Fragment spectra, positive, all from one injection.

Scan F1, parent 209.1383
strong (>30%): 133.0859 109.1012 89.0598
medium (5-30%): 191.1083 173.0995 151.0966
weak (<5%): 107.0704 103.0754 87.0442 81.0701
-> Ion C9H21O5+, likely [M+H]+ of C9H20O5; structure open. tR 2.5 min.
Assigned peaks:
- m/z 87.0442 C4H7O2+ loss of C5H14O3
- m/z 89.0598 C4H9O2+ loss of C5H12O3
- m/z 103.0754 C5H11O2+ loss of C4H10O3
- m/z 109.1012 C8H13+ loss of CH8O5
- m/z 133.0859 C6H13O3+ loss of C3H8O2
- m/z 151.0966 C6H15O4+ loss of C3H6O

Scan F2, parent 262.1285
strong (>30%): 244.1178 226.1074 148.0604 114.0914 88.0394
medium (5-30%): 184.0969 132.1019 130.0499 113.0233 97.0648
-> Ion C11H20NO6+, likely [M+H]+ of C11H19NO6; structure open. tR 2.6 min.
Assigned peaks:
- m/z 88.0394 C3H6NO2+ loss of C8H14O4
- m/z 97.0648 C6H9O+ loss of C5H11NO5
- m/z 113.0233 C5H5O3+ loss of C6H15NO3
- m/z 114.0914 C6H12NO+ loss of C5H8O5
- m/z 130.0499 C5H8NO3+ loss of C6H12O3
- m/z 132.1019 C6H14NO2+ loss of C5H6O4
- m/z 148.0604 C5H10NO4+ loss of C6H10O2
- m/z 184.0969 C9H14NO3+ loss of C2H6O3
- m/z 226.1074 C11H16NO4+ loss of 2 H2O
- m/z 244.1178 C11H18NO5+ loss of H2O

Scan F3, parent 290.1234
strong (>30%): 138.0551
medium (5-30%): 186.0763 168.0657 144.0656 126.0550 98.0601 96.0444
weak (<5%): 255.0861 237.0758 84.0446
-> Ion formula C12H20NO7+; adduct and structure open. Class: Organooxygen compounds. tR 2.6 min.
Assigned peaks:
- m/z 96.0444 C5H6NO+ loss of C7H14O6
- m/z 98.0601 C5H8NO+ loss of C7H12O6
- m/z 126.0550 C6H8NO2+ loss of C6H12O5
- m/z 138.0551 C7H8NO2+ loss of C5H12O5
- m/z 144.0656 C6H10NO3+ loss of C6H10O4
- m/z 168.0657 C8H10NO3+ loss of C4H10O4
- m/z 186.0763 C8H12NO4+ loss of C4H8O3

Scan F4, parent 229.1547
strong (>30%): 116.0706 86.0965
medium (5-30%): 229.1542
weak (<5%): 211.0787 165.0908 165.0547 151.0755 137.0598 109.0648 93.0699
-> Ion C11H21N2O3+, likely [M+H]+ of C11H20N2O3; structure open. Class: Carboxylic acids and derivatives. tR 2.6 min.
Candidates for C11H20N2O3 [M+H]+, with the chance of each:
- Leucylproline, CC(C)CC(N)C(=O)N1CCCC1C(=O)O (0.12)
- H-Ile-Pro-OH, CCC(C)C(N)C(=O)N1CCCC1C(=O)O (0.11)
- other (0.77)
Assigned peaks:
- m/z 86.0965 C5H12N+ loss of C6H9NO3
- m/z 109.0648 C7H9O+ loss of C4H12N2O2
- m/z 116.0706 C5H10NO2+ loss of C6H11NO
- m/z 137.0598 C8H9O2+ loss of C3H12N2O
- m/z 229.1542 C11H21N2O3+ precursor

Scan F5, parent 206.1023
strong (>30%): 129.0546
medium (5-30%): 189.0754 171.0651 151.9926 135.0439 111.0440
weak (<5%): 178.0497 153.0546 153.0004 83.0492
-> Ion formula C8H16NO5+; adduct and structure open. tR 2.7 min.
Assigned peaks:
- m/z 111.0440 C6H7O2+ loss of C2H9NO3
- m/z 129.0546 C6H9O3+ loss of C2H7NO2
- m/z 135.0439 C8H7O2+ loss of H9NO3
- m/z 171.0651 C8H11O4+ loss of H2O + NH3
- m/z 189.0754 C8H13O5+ loss of NH3

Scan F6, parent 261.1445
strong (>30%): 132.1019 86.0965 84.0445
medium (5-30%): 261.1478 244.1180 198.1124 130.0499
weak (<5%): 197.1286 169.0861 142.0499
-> [M+H]+ of gamma-Glutamylleucine (C11H20N2O5); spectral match. CC(C)CC(NC(=O)CCC(N)C(=O)O)C(=O)O Isomers are not excluded. Compound class: Organic acids and derivatives / Carboxylic acids and derivatives. tR 2.7 min.
Assigned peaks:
- m/z 84.0445 C4H6NO+ loss of C7H15NO4
- m/z 86.0965 C5H12N+ loss of C6H9NO5
- m/z 130.0499 C5H8NO3+ loss of C6H13NO2
- m/z 132.1019 C6H14NO2+ loss of C5H7NO3
- m/z 142.0499 C6H8NO3+ loss of C5H13NO2
- m/z 169.0861 C9H13O3+ loss of C2H8N2O2
- m/z 198.1124 C10H16NO3+ loss of CH5NO2
- m/z 244.1180 C11H18NO5+ loss of NH3

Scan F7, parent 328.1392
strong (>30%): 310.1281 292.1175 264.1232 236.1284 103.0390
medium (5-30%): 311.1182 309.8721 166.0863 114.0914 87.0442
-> Ion C15H22NO7+, likely [M+H]+ of C15H21NO7; structure open. tR 2.7 min.
Candidates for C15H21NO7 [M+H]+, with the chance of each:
- Sesbanimide A, C=C1COC(O)(C2OCOC(C3CC(=O)NC(=O)C3)C2O)C1C (0.42)
- CC(=CC1OC(=O)C(C)C1O)C1CNC(C(=O)O)C1CC(=O)O (0.09)
- C=C1CC(C)C(O)(C2OCOC(C3CC(=O)N=C(O)C3)C2O)O1 (0.06)
- other (0.43)
Assigned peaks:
- m/z 87.0442 C4H7O2+
- m/z 103.0390 C4H7O3+
- m/z 114.0914 C6H12NO+
- m/z 166.0863 C9H12NO2+ loss of C6H10O5
- m/z 236.1284 C13H18NO3+ loss of C2H4O4
- m/z 264.1232 C14H18NO4+ loss of CH2O2 + H2O
- m/z 292.1175 C15H18NO5+ loss of 2 H2O
- m/z 310.1281 C15H20NO6+ loss of H2O

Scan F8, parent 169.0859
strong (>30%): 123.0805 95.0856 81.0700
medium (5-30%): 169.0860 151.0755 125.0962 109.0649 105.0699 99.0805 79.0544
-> Ion formula C9H13O3+; adduct and structure open. tR 2.8 min.
Assigned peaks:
- m/z 79.0544 C6H7+ loss of C3H6O3
- m/z 81.0700 C6H9+ loss of C3H4O3
- m/z 95.0856 C7H11+ loss of C2H2O3
- m/z 99.0805 C6H11O+ loss of C3H2O2
- m/z 105.0699 C8H9+ loss of CH2O2 + H2O
- m/z 109.0649 C7H9O+ loss of C2H4O2
- m/z 123.0805 C8H11O+ loss of CH2O2
- m/z 125.0962 C8H13O+ loss of CO2
- m/z 151.0755 C9H11O2+ loss of H2O
- m/z 169.0860 C9H13O3+ precursor

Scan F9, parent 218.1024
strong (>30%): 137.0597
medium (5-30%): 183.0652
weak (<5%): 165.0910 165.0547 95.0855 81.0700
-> Tentative composition C9H16NO5+. Possibly formed in the source. tR 2.8 min.
Assigned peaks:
- m/z 137.0597 C8H9O2+ loss of CH7NO3
- m/z 165.0547 C9H9O3+ loss of 2 H2O + NH3
- m/z 183.0652 C9H11O4+ loss of H2O + NH3

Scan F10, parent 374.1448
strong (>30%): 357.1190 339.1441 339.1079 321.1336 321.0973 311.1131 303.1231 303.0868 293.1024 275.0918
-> Ion C16H24NO9+, likely [M+NH4]+ of C16H20O9; structure open. tR 2.8 min.
Assigned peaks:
- m/z 275.0918 C15H15O5+ loss of CH9NO4
- m/z 293.1024 C15H17O6+ loss of CH7NO3
- m/z 303.0868 C16H15O6+ loss of H9NO3
- m/z 311.1131 C15H19O7+ loss of CH5NO2
- m/z 321.0973 C16H17O7+ loss of 2 H2O + NH3
- m/z 339.1079 C16H19O8+ loss of H2O + NH3
- m/z 357.1190 C16H21O9+ loss of NH3

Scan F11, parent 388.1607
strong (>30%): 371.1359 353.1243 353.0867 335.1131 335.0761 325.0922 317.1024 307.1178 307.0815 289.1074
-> Ion C17H26NO9+, likely [M+NH4]+ of C17H22O9; structure open. tR 2.8 min.
Assigned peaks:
- m/z 289.1074 C16H17O5+ loss of CH9NO4
- m/z 307.0815 C15H15O7+ loss of C2H11NO2
- m/z 307.1178 C16H19O6+ loss of CH7NO3
- m/z 317.1024 C17H17O6+ loss of H9NO3
- m/z 325.0922 C15H17O8+ loss of C2H9NO
- m/z 335.1131 C17H19O7+ loss of 2 H2O + NH3
- m/z 353.1243 C17H21O8+ loss of H2O + NH3

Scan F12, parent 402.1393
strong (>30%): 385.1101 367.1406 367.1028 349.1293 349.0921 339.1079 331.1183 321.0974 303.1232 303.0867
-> Ion C17H24NO10+, likely [M+NH4]+ of C17H20O10; structure open. tR 2.8 min.
Assigned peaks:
- m/z 303.0867 C16H15O6+ loss of CH9NO4
- m/z 321.0974 C16H17O7+ loss of CH7NO3
- m/z 339.1079 C16H19O8+ loss of CH5NO2
- m/z 349.0921 C17H17O8+ loss of 2 H2O + NH3
- m/z 367.1028 C17H19O9+ loss of H2O + NH3

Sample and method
Source given for the study: environmental samples
Acquired on: Q Exactive
Study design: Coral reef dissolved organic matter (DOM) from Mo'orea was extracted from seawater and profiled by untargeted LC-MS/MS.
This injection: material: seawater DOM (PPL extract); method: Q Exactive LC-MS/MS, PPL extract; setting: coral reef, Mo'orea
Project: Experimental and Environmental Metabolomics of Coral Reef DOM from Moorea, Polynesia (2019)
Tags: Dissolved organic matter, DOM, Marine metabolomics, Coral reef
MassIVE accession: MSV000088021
